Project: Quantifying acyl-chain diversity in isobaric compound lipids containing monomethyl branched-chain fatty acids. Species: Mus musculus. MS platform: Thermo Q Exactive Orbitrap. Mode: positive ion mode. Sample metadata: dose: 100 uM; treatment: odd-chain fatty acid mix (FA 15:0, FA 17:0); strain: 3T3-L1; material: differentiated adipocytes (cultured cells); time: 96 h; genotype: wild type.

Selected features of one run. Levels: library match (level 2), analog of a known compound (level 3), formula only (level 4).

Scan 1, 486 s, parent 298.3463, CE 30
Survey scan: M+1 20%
strong (>30%): 298.346 [precursor]
weak (<5%): 54.035 57.070 [C4H9+] 71.085 [C5H11+] 74.096 [C4H12N+] 85.101 [C6H13+] 177.042 192.895 242.756
Result: Ion formula C20H44N+; adduct and structure open. Likely class: Organonitrogen compounds. (p = 1.00)

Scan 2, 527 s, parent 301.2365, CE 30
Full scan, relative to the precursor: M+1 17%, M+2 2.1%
strong (>30%): 121.101 [C9H13+] 139.111 [C9H15O+] 203.127 [C10H19O4+] 259.189 [C14H27O4+]
medium (5-30%): 81.070 [C6H9+] 111.117 [C8H15+] 149.096 [C10H13O+] 157.121 [C9H17O2+] 185.116 [C10H17O3+]
weak (<5%): 69.070 93.070 [C7H9+] 95.085 [C7H11+] 97.065 [C6H9O+] 167.107
Result: Likely formula C17H32O4 ([M+H]+, ion C17H33O4+). Likely class: Fatty Acyls. (p = 0.82).
Possible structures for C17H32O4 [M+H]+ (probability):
- 10-O-butyl 1-O-propyl decanedioate, CCCCOC(=O)CCCCCCCCC(=O)OCCC 23%
- 10-O-(2-methylpropyl) 1-O-propyl decanedioate, CCCOC(=O)CCCCCCCCC(=O)OCC(C)C 3%
- not listed 74%

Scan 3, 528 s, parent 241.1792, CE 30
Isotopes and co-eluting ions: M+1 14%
strong (>30%): 69.070 [C5H9+] 81.070 [C6H9+] 93.070 [C7H9+] 97.101 [C7H13+] 121.101 [C9H13+] 139.111 [C9H15O+]
medium (5-30%): 55.054 [C4H7+] 67.054 [C5H7+] 79.054 [C6H7+] 95.085 [C7H11+] 97.065 [C6H9O+] 107.085 [C8H11+] 111.117 [C8H15+] 203.127
Result: Ion formula C14H25O3+; adduct and structure open. (p = 0.93)

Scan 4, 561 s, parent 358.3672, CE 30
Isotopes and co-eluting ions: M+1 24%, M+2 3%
strong (>30%): 358.366 [precursor]
weak (<5%): 57.070 [C4H9+] 70.065 88.075 102.091 106.086 340.356 [C22H46NO+]
Result: Ion formula C22H48NO2+; adduct and structure open. (p = 1.00)

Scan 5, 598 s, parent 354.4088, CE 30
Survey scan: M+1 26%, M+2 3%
strong (>30%): 354.408 [precursor]
weak (<5%): 57.070 [C4H9+] 130.159 [C8H20N+] 298.346 [C20H44N+]
Result: Ion formula C24H52N+; adduct and structure open. Likely class: Organonitrogen compounds. (p = 1.00)

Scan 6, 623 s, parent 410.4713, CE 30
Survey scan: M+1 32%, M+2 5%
strong (>30%): 410.469 [precursor]
weak (<5%): 100.112 [C6H14N+] 142.159 [C9H20N+] 186.222 [C12H28N+] 310.346 [C21H44N+] 352.393 [C24H50N+] 354.409 [C24H52N+]
Result: Ion formula C28H60N+; adduct and structure open. (p = 1.00)

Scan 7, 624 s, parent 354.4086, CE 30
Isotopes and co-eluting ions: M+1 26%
strong (>30%): 354.408 [precursor]
weak (<5%): 57.070 [C4H9+] 130.158 [C8H20N+] 298.347
Result: Ion formula C24H52N+; adduct and structure open. Likely class: Organonitrogen compounds. (p = 1.00)

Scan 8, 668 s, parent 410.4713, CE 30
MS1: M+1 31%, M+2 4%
strong (>30%): 410.469 [precursor]
weak (<5%): 100.112 [C6H14N+] 142.159 [C9H20N+] 186.221 [C12H28N+] 310.347 [C21H44N+] 352.393 [C24H50N+] 354.409 [C24H52N+]
Result: Ion formula C28H60N+; adduct and structure open. Likely class: Organonitrogen compounds. (p = 1.00)

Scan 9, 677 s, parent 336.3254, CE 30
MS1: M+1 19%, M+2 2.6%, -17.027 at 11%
strong (>30%): 69.070 [C5H9+] 81.070 [C6H9+] 83.085 [C6H11+] 92.010 95.086 [C7H11+] 97.101 [C7H13+] 109.102 [C8H13+] 123.117 [C9H15+] 301.291 319.299 [C22H39O+] 336.327 [precursor]
medium (5-30%): 158.087 171.803 252.032
Result: Ion formula C22H42NO+; adduct and structure open. (p = 0.96)

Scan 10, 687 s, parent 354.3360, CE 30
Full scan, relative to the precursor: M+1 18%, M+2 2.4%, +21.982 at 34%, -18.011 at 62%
strong (>30%): 57.070 [C4H9+] 67.054 [C5H7+] 69.070 [C5H9+] 71.085 [C5H11+] 81.070 [C6H9+] 83.085 [C6H11+] 95.085 [C7H11+] 97.101 [C7H13+] 109.101 [C8H13+] 111.117 [C8H15+] 319.299 [C22H39O+]
medium (5-30%): 121.101 [C9H13+] 123.116 [C9H15+] 133.102 [C10H13+]
Result: Ion formula C22H44NO2+; adduct and structure open. (p = 1.00)

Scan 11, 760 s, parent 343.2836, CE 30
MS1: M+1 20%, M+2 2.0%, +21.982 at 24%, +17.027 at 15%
strong (>30%): 149.132 [C11H17+] 231.159 [C12H23O4+]
medium (5-30%): 69.070 [C5H9+] 81.070 [C6H9+] 83.085 [C6H11+] 92.009 93.070 [C7H9+] 109.101 [C8H13+] 159.117 [C12H15+] 167.143 [C11H19O+] 195.138 292.927 295.699 298.233
Result: Likely formula C20H38O4 ([M+H]+, ion C20H39O4+). Likely class: Fatty Acyls. (p = 0.96).
Possible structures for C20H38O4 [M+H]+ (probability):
- dibutyl dodecanedioate, CCCCOC(=O)CCCCCCCCCCC(=O)OCCCC 24%
- bis(2-methylpropyl) dodecanedioate, CC(C)COC(=O)CCCCCCCCCCC(=O)OCC(C)C 6%
- not listed 70%

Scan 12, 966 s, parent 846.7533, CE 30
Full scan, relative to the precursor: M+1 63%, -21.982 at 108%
strong (>30%): 547.470 [C35H63O4+] 575.502 [C37H67O4+]
medium (5-30%): 69.070 [C5H9+] 81.070 [C6H9+] 92.006 92.013 95.086 [C7H11+] 198.987 237.220 [C16H29O+] 360.816 796.803
Result: Ion formula C53H100NO6+; adduct and structure open. (p = 1.00)

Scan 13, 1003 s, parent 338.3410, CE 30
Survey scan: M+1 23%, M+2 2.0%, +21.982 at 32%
strong (>30%): 57.070 [C4H9+] 69.070 [C5H9+] 71.085 [C5H11+] 81.070 [C6H9+] 83.085 [C6H11+] 95.086 [C7H11+] 97.101 [C7H13+] 111.116 [C8H15+] 114.091 [C6H12NO+] 121.101 [C9H13+] 135.117 [C10H15+] 303.305 [C22H39+] 321.314 [C22H41O+] 338.342 [precursor]
Result: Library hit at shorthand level: FA 22:1 amide | C22H43NO | [M+H]+. Double-bond position and branching are not determined. Class: fatty acid amide.

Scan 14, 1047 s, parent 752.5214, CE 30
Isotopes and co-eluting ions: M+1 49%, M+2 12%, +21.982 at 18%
strong (>30%): 184.073 [C5H15NO4P+]
medium (5-30%): 86.096 [C5H12N+] 92.007
weak (<5%): 60.081 124.999 [C2H6O4P+] 170.140 215.796 456.034 721.551
Result: phosphatidylcholine; PC 34:5; C42H74NO8P; [M+H]+.

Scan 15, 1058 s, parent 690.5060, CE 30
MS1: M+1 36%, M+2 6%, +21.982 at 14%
strong (>30%): 184.073 [C5H15NO4P+]
medium (5-30%): 86.096 [C5H12N+] 92.009
weak (<5%): 92.014 199.252 418.147 456.658 482.767
Result: Lipid: PC 29:1 (C37H72NO8P, [M+H]+). Only the total of carbons and double bonds is known.

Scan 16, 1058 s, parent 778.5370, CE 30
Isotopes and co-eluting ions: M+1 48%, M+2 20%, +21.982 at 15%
strong (>30%): 184.073 [C5H15NO4P+]
medium (5-30%): 86.096 [C5H12N+]
weak (<5%): 125.000
Result: phosphatidylcholine; PC 36:6; C44H76NO8P; [M+H]+. Only the total of carbons and double bonds is known.

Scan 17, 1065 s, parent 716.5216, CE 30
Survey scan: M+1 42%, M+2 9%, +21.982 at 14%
strong (>30%): 184.073 [C5H15NO4P+]
medium (5-30%): 86.096 [C5H12N+]
Result: Ion formula probably C39H75NO8P+.

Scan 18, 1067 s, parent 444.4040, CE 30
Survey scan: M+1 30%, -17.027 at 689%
strong (>30%): 203.127 [C10H19O4+]
medium (5-30%): 57.070 [C4H9+] 71.085 [C5H11+] 121.101 [C9H13+] 139.111 [C9H15O+] 185.117 [C10H17O3+] 433.959
weak (<5%): 81.112 125.136 178.968
Result: Ion formula C26H54NO4+; adduct and structure open. Likely class: Fatty Acyls. (p = 1.00)

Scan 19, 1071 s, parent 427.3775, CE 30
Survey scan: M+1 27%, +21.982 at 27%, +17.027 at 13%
strong (>30%): 139.111 [C9H15O+] 203.127 [C10H19O4+]
medium (5-30%): 57.070 [C4H9+] 71.085 [C5H11+] 81.070 [C6H9+] 121.101 [C9H13+] 185.117 [C10H17O3+]
weak (<5%): 69.070 92.009 97.101 111.117 [C8H15+] 149.095
Result: Likely formula C26H50O4 ([M+H]+, ion C26H51O4+). Likely class: Fatty Acyls. (p = 0.98).
Possible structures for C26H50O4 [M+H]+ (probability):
- bis (2ethylhexyl) sebacate, CCCCC(CC)COC(=O)CCCCCCCCC(=O)OCC(CC)CCCC 11%
- Dioctyl sebacate, CCCCCCCCOC(=O)CCCCCCCCC(=O)OCCCCCCCC 8%
- not listed 81%

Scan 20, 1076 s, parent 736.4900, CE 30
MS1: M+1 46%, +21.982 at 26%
strong (>30%): 67.054 [C5H7+] 81.070 [C6H9+] 91.054 [C7H7+] 95.085 [C7H11+] 311.258 [C19H35O3+] 595.473 [C39H63O4+]
medium (5-30%): 69.070 [C5H9+] 79.054 [C6H7+] 83.085 [C6H11+] 93.070 [C7H9+] 107.085 [C8H11+] 109.101 [C8H13+] 121.101 [C9H13+] 131.085 [C10H11+]
Result: Ion formula C41H71NO8P+; adduct and structure open. (p = 1.00)

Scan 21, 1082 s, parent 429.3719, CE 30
strong (>30%): 165.091 [C10H13O2+]
medium (5-30%): 57.070 [C4H9+] 81.069 [C6H9+] 109.100 [C8H13+] 132.057 [C9H8O+•] 149.096 [C10H13O+] 163.112 [C11H15O+] 205.122 [C13H17O2+] 416.493 429.372 [precursor]
Result: Ion formula C29H49O2+; adduct and structure open. Likely class: Prenol lipids. (p = 0.98).
Possible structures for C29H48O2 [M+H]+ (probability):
- Cc1c(C)c2c(c(C)c1O)CCC(C)(C=CCC(C)CCCC(C)CCCC(C)C)O2 26%
- not listed 74%

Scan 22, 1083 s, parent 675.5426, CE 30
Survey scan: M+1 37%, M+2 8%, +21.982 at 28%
strong (>30%): 184.073 [C5H15NO4P+]
medium (5-30%): 86.096 [C5H12N+]
Result: Fragments are those of a sphingomyelin. Mass fits SM 32:1;O2, C37H75N2O6P, as [M+H]+.

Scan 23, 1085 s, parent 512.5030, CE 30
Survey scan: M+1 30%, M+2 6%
strong (>30%): 256.263 [C16H34NO+] 283.262 [C18H35O2+] 512.502 [precursor]
medium (5-30%): 88.075 [C4H10NO+] 92.006 92.012 102.091 [C5H12NO+] 256.239 256.289
weak (<5%): 56.945 57.070 70.065 [C4H8N+] 274.275 508.298
Result: Ion formula C32H66NO3+; adduct and structure open. (p = 0.99)

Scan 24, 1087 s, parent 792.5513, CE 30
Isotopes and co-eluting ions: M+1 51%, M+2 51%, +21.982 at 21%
strong (>30%): 184.073 [C5H15NO4P+]
medium (5-30%): 86.096 [C5H12N+]
weak (<5%): 125.000
Result: Ion formula C45H79NO8P+; adduct and structure open. Likely class: Glycerophospholipids. (p = 0.99)

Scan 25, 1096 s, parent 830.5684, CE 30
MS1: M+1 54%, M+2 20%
strong (>30%): 184.073 [C5H15NO4P+]
medium (5-30%): 86.096 [C5H12N+]
weak (<5%): 92.010 116.941 223.783 616.069 822.242
Result: PC 40:8, C48H80NO8P, [M+H]+; phosphatidylcholine by its class-specific fragments. Sum composition; the individual chains are not resolved.

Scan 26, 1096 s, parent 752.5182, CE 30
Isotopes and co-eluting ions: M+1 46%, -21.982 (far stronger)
strong (>30%): 86.096 [C5H12N+] 146.982 [C2H5NaO4P+] 569.455 [C37H61O4+]
medium (5-30%): 81.070 [C6H9+] 95.085 [C7H11+] 547.470 693.442
weak (<5%): 69.070 [C5H9+] 83.085 [C6H11+] 97.101 109.101 [C8H13+] 121.101 [C9H13+] 135.117 [C10H15+] 439.223
Result: Ion formula C40H76NNaO8P+; adduct and structure open. Likely class: Glycerophospholipids. (p = 0.93)

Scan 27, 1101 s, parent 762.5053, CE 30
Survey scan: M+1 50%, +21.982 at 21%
strong (>30%): 67.054 [C5H7+] 81.070 [C6H9+] 93.069 [C7H9+] 95.085 [C7H11+] 621.487 [C41H65O4+]
medium (5-30%): 69.070 [C5H9+] 79.054 [C6H7+] 91.054 [C7H7+] 105.069 [C8H9+] 117.070 [C9H9+] 119.085 [C9H11+] 121.101 [C9H13+] 131.085 [C10H11+] 184.074 [C5H15NO4P+]
Result: Ion formula C43H73NO8P+; adduct and structure open. Likely class: Glycerophospholipids. (p = 1.00)

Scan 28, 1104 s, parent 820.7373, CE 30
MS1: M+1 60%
strong (>30%): 86.096 [C5H12N+] 95.085 [C7H11+] 146.981 184.074 [C9H12O4+•] 547.469 [C35H63O4+] 569.450
medium (5-30%): 67.054 [C5H7+] 71.085 [C5H11+] 83.085 [C6H11+] 549.487 [C35H65O4+] 613.330 703.848 752.521 818.425
Result: Formula only (level 4): ion C51H98NO6+; adduct uncertain.

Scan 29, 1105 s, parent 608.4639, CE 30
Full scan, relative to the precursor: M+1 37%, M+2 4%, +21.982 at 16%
strong (>30%): 104.107 [C5H14NO+] 184.073 [C5H15NO4P+]
medium (5-30%): 86.096 [C5H12N+] 92.009 158.932 266.892 269.885 277.178 322.834 608.467 [precursor]
Result: Level 3: LPC 24:0 | C32H66NO7P | [M+H]+.

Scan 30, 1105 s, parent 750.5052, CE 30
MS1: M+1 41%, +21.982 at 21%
strong (>30%): 67.054 [C5H7+] 81.069 [C6H9+] 88.112 [C5H14N+] 93.069 [C7H9+] 95.085 [C7H11+] 97.101 [C7H13+] 121.101 [C9H13+] 184.074 325.273 [C20H37O3+] 609.479
medium (5-30%): 83.085 [C6H11+] 109.101 [C8H13+] 662.402 738.781
Result: Ion formula C42H73NO8P+; adduct and structure open. Likely class: Glycerophospholipids. (p = 1.00)

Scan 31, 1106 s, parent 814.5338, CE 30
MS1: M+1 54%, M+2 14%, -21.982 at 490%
strong (>30%): 86.096 [C5H12N+] 92.008 146.982 [C2H5NaO4P+] 631.468
medium (5-30%): 63.038 83.944 184.073 312.263 422.081 680.100 695.476 705.891 706.801
Result: Ion formula probably C45H78NNaO8P+.

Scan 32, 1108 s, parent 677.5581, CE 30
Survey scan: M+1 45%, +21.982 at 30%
strong (>30%): 184.073 [C5H15NO4P+]
medium (5-30%): 86.096 [C5H12N+] 92.008
weak (<5%): 252.844 432.659 527.567
Result: sphingomyelin; SM 32:0;O2; C37H77N2O6P; [M+H]+. Only the total of carbons and double bonds is known.

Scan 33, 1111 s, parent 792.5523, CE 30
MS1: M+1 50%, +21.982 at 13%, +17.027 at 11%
strong (>30%): 184.073 [C5H15NO4P+]
medium (5-30%): 86.096 [C5H12N+]
weak (<5%): 124.999
Result: Ion formula probably C45H79NO8P+.
